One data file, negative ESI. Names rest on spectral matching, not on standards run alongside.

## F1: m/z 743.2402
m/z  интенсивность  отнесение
59.0138  29  C2H3O2-
69.0345  21  C4H5O-
71.0138  24  C3H3O2-
79.0189  11  C5H3O-
89.0244  24  C3H5O3-
97.0295  10  C5H5O2-
101.0244  12  C4H5O3-
111.0452  35  C6H7O2-
113.0245  10  C5H5O3-
119.0349  9  C4H7O4-
121.0295  8  C7H5O2-
123.0088  20
123.0452  10  C7H7O2-
149.0244  11  C8H5O3-
149.0607  7  C9H9O2-
155.0349  100  C7H7O4-
179.0560  31  C6H11O6-
193.0504  17  C10H9O4-
225.0768  37  C11H13O5-
355.1029  11  C16H19O9-
387.1293  34  C17H23O10-
511.1459  44  C23H27O13-
-> Likely formula C33H44O19 ([M-H]-, ion C33H43O19-). (p = 0.98). CE 27.5.
Structure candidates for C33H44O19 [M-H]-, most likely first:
- 0.12 C=CC1C(OC2OC(COC3CC4C(=COC(OC5OC(CO)C(O)C(O)C5O)C4C=C)C(=O)O3)C(O)C(O)C2O)OC=C(C(=O)OC)C1CC=O (in silico)
- 0.05 C=CC1C(OC2OC(CO)C(O)C(O)C2O)OC=C(C(=O)OC)C1CC1OCC2OC(OC3OC=C4C(=O)OCCC4(O)C3C=C)C(O)C(O)C2O1 (in silico)
- 0.03 C=CC1C(OC2OC(CO)C(O)C(O)C2O)OC=C2C(=O)OC(OCC3OC(OC4OC=C(C(=O)OC)C5CC(=O)C(C)C45)C(O)C(O)C3O)CC21 (in silico)
- 0.80 something else

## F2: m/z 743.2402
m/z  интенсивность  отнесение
59.0138  100  C2H3O2-
71.0138  12  C3H3O2-
73.0295  5  C3H5O2-
85.0294  8  C4H5O2-
101.0244  8  C4H5O3-
113.0244  5  C5H5O3-
155.0348  7  C7H7O4-
161.0453  7  C6H9O5-
191.0560  21  C7H11O6-
269.1029  14  C13H17O6-
311.1118  6
-> Ion formula C33H43O19-; adduct and structure open. (p = 0.94). CE 27.5.

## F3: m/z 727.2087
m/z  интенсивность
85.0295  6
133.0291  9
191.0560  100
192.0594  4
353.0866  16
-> Unassigned. CE 27.5.

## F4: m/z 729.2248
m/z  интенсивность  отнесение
59.0138  49  C2H3O2-
69.0346  31  C4H5O-
71.0138  37  C3H3O2-
85.0294  9  C4H5O2-
87.0088  5  C3H3O3-
89.0245  32  C3H5O3-
93.0345  6  C6H5O-
97.0295  25  C5H5O2-
101.0245  17  C4H5O3-
113.0245  12  C5H5O3-
119.0350  11  C4H7O4-
123.0451  19  C7H7O2-
149.0607  10  C9H9O2-
175.0764  5  C11H11O2-
179.0558  5  C6H11O6-
191.0561  8  C7H11O6-
193.0502  10  C10H9O4-
229.0861  5
281.1181  6  C18H17O3-
373.1137  21  C16H21O10-
453.1417  6  C21H25O11-
729.2243  100  C32H41O19- (precursor)
-> Likely formula C32H42O19 ([M-H]-, ion C32H41O19-). (p = 0.92). CE 27.5.

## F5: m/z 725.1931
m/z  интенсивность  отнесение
67.0189  7  C4H3O-
87.0089  8  C3H3O3-
93.0346  27  C6H5O-
95.0504  7  C6H7O-
105.0346  18  C7H5O-
109.0295  7  C6H5O2-
133.0295  100  C8H5O2-
134.0330  5
135.0454  11  C8H7O2-
173.0453  26  C7H9O5-
177.0193  38  C9H5O4-
191.0560  22  C7H11O6-
215.0560  26  C9H11O6-
351.0718  61  C16H15O9-
352.0763  5
-> Tentative composition C32H37O19-. (p = 0.78). CE 27.5.

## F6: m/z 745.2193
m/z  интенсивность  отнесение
59.0138  66  C2H3O2-
69.0345  100  C4H5O-
71.0138  23  C3H3O2-
89.0244  24  C3H5O3-
95.0502  24  C6H7O-
101.0244  16  C4H5O3-
106.0426  8
113.0245  17  C5H5O3-
119.0350  9  C4H7O4-
121.0295  17  C7H5O2-
121.0659  46  C8H9O-
123.0452  15  C7H7O2-
139.0037  12
149.0243  7  C8H5O3-
149.0606  6  C9H9O2-
165.0554  19  C9H9O3-
183.0658  7  C9H11O4-
209.0453  12  C10H9O5-
345.1186  29  C15H21O9-
389.1090  18  C16H21O11-
701.2291  26  C31H41O18- (CO2 lost)
745.2194  90  C32H41O20- (precursor)
-> Likely formula C32H42O20 ([M-H]-, ion C32H41O20-). (p = 0.97). CE 27.5.

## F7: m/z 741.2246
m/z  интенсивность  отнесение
85.0295  6  C4H5O2-
135.0452  5  C8H7O2-
191.0560  100  C7H11O6-
192.0597  5
353.0875  13  C16H17O9-
-> Ion formula C33H41O19-; adduct and structure open. (p = 0.95). CE 27.5.

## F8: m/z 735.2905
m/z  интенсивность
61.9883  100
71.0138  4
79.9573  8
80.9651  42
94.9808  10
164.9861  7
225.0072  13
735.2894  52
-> Unassigned. CE 27.5.

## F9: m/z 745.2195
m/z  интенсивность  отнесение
59.0138  66  C2H3O2-
69.0346  100  C4H5O-
71.0138  24  C3H3O2-
85.0296  6  C4H5O2-
89.0245  21  C3H5O3-
95.0503  23  C6H7O-
101.0244  12  C4H5O3-
106.0426  7
111.0089  5  C5H3O3-
113.0245  22  C5H5O3-
119.0351  10  C4H7O4-
121.0296  20  C7H5O2-
121.0659  50  C8H9O-
123.0452  11  C7H7O2-
139.0038  15
165.0558  18  C9H9O3-
183.0657  6  C9H11O4-
209.0456  16  C10H9O5-
345.1191  31  C15H21O9-
389.1087  23  C16H21O11-
701.2290  15  C31H41O18- (CO2 lost)
745.2197  69  C32H41O20- (precursor)
-> Likely formula C32H42O20 ([M-H]-, ion C32H41O20-). (p = 0.97). CE 27.5.

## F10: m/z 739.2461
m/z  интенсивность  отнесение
85.0294  4  C4H5O2-
87.0087  4  C3H3O3-
93.0346  19  C6H5O-
119.0502  5  C8H7O-
163.0401  5  C9H7O3-
173.0453  5  C7H9O5-
191.0560  100  C7H11O6-
337.0925  26  C16H17O8-
-> Ion formula C34H43O18-; adduct and structure open. Class: Organooxygen compounds. (p = 0.95). CE 27.5.

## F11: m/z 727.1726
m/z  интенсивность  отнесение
59.0138  37  C2H3O2-
69.0346  45  C4H5O-
71.0138  12  C3H3O2-
89.0244  13  C3H5O3-
95.0503  13  C6H7O-
101.0244  6  C4H5O3-
113.0246  5  C5H5O3-
119.0354  6  C4H7O4-
121.0295  5  C7H5O2-
121.0660  22  C8H9O-
139.0038  5
165.0558  9  C9H9O3-
191.0563  11  C7H11O6-
209.0446  7
277.0358  5  C13H9O7-
345.1191  12  C15H21O9-
389.1089  100  C16H21O11-
390.1122  9
-> Tentative composition C31H35O20-. (p = 0.57). CE 27.5.

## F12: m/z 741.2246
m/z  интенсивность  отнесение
85.0295  6  C4H5O2-
135.0452  5  C8H7O2-
191.0560  100  C7H11O6-
192.0597  5
353.0875  13  C16H17O9-
-> Ion formula C33H41O19-; adduct and structure open. (p = 0.95). CE 27.5.

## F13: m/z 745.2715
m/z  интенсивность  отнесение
59.0138  40  C2H3O2-
71.0138  35  C3H3O2-
85.0294  9  C4H5O2-
89.0244  33  C3H5O3-
101.0244  17  C4H5O3-
113.0244  14  C5H5O3-
119.0350  12  C4H7O4-
121.0294  7  C7H5O2-
122.0374  18  C7H6O2-•
149.0243  27  C8H5O3-
150.0322  100  C8H6O3-•
161.0456  6  C6H9O5-
165.0556  89  C9H9O3-
179.0561  15  C6H11O6-
180.0431  7
191.0562  6  C7H11O6-
195.0661  48  C10H11O4-
339.1234  10  C20H19O5-
369.1339  13  C21H21O6-
535.1966  31  C30H31O9-
697.2498  21  C36H41O14- (CH4O2 lost)
745.2709  13  C37H45O16- (precursor)
-> Likely formula C37H46O16 ([M-H]-, ion C37H45O16-). Class: Lignan glycosides. (p = 0.94). CE 27.5.

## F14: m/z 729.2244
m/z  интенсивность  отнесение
59.0138  50  C2H3O2-
69.0345  44  C4H5O-
71.0138  31  C3H3O2-
85.0294  8  C4H5O2-
87.0087  7  C3H3O3-
89.0244  35  C3H5O3-
93.0348  9  C6H5O-
97.0295  65  C5H5O2-
101.0242  16  C4H5O3-
113.0243  11  C5H5O3-
119.0348  9  C4H7O4-
121.0293  7  C7H5O2-
123.0453  23  C7H7O2-
141.0193  6  C6H5O4-
149.0242  7  C8H5O3-
149.0605  20  C9H9O2-
179.0562  9  C6H11O6-
183.0295  7  C8H7O5-
193.0502  31  C10H9O4-
355.1029  6  C16H19O9-
373.1135  44  C16H21O10-
729.2238  100  C32H41O19- (precursor)
-> Likely formula C32H42O19 ([M-H]-, ion C32H41O19-). (p = 0.94). CE 27.5.

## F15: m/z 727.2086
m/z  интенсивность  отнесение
59.0138  37  C2H3O2-
69.0346  49  C4H5O-
71.0138  12  C3H3O2-
89.0245  13  C3H5O3-
95.0502  10  C6H7O-
101.0246  6  C4H5O3-
113.0245  6  C5H5O3-
119.0350  4  C4H7O4-
121.0295  5  C7H5O2-
121.0659  23  C8H9O-
139.0041  5
165.0554  8  C9H9O3-
183.0660  5  C9H11O4-
191.0559  15  C7H11O6-
209.0457  6  C10H9O5-
277.0352  5  C13H9O7-
345.1187  12  C15H21O9-
389.1088  100  C16H21O11-
390.1122  11
-> Tentative composition C32H39O19-. (p = 0.82). CE 27.5.

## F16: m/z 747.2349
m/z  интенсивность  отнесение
59.0138  42  C2H3O2-
69.0345  36  C4H5O-
71.0138  27  C3H3O2-
85.0293  5  C4H5O2-
89.0244  30  C3H5O3-
93.0346  10  C6H5O-
97.0295  49  C5H5O2-
101.0243  12  C4H5O3-
113.0244  11  C5H5O3-
119.0348  11  C4H7O4-
123.0451  10  C7H7O2-
149.0607  19  C9H9O2-
167.0710  7  C9H11O3-
179.0556  4  C6H11O6-
193.0504  44  C10H9O4-
373.1136  100  C16H21O10-
374.1167  9
-> Ion formula C32H43O20-; adduct and structure open. (p = 1.00). CE 27.5.

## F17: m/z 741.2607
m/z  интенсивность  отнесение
137.0245  7
151.0037  10
166.0270  44  C8H6O4-•
181.0506  59  C9H9O4-
191.0560  17
387.1077  8
402.1318  8
417.1551  100  C22H25O8-
418.1583  15
-> Formula C34H46O18, ion [M-H]-. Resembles Eleutheroside E (COc1cc(C2OCC3C(c4cc(OC)c(OC5OC(CO)C(O)C(O)C5O)c(OC)c4)OCC23)cc(OC)c1OC1OC(CO)C(O)C(O)C1O) but not peak for peak; possibly an isomer. Compound class: Lignan glycosides. CE 27.5.

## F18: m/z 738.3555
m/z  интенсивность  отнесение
61.9883  100
209.1181  17  C12H17O3-
293.2123  10  C18H29O3-
-> Precursor ion composition C33H56NO17-; no structure assigned. CE 27.5.

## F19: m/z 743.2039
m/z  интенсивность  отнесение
59.0138  4  C2H3O2-
69.0346  5  C4H5O-
85.0295  6  C4H5O2-
135.0452  4  C8H7O2-
191.0561  100  C7H11O6-
192.0598  4
353.0877  18  C16H17O9-
389.1087  9  C16H21O11-
-> Tentative composition C32H39O20-. (p = 0.81). CE 27.5.

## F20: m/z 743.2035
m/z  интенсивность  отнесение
85.0294  7  C4H5O2-
93.0343  5  C6H5O-
135.0452  16  C8H7O2-
173.0457  5  C7H9O5-
179.0350  7  C9H7O4-
191.0560  100  C7H11O6-
192.0595  5
353.0874  23  C16H17O9-
389.0627  5
389.1094  6  C16H21O11-
-> Tentative composition C32H39O20-. (p = 0.81). CE 27.5.

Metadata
Source given for the study: Nyssa sinensis
Instrument: Q Exactive
Data set: Reference metabolome of Nyssa sinensis, several tissues, redundant spectra removed
